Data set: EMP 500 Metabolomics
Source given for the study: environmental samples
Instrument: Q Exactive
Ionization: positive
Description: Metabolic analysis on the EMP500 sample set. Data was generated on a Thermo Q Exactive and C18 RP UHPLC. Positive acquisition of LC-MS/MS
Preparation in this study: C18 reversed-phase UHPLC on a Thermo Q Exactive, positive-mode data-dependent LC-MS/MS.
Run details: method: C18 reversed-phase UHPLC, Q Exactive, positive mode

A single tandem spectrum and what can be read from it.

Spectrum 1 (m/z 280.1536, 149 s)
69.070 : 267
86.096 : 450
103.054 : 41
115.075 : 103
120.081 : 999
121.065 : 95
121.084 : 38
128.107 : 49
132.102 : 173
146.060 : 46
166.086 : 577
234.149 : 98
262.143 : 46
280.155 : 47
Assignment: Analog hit: a known compound | CCCC=CC(=O)NC(Cc1ccccc1)C(=O)O | [M+H]+ | delta +18.0106 | +H2O. Ion formula C15H22NO4+. The formula is firmer than the structure.
Assigned peaks: 69.070: C5H9+; 86.096: C5H12N+ (C10H10O4 lost); 103.054: C8H7+ (C7H15NO4 lost); 115.075: C6H11O2+ (C9H11NO2 lost); 120.081: C8H10N+ (C7H12O4 lost); 121.065: C8H9O+ (C7H13NO3 lost); 146.060: C9H8NO+ (C6H14O3 lost); 166.086: C9H12NO2+ (C6H10O2 lost); 234.149: C14H20NO2+ (CH2O2 lost); 262.143: C15H20NO3+ (H2O lost); 280.155: precursor
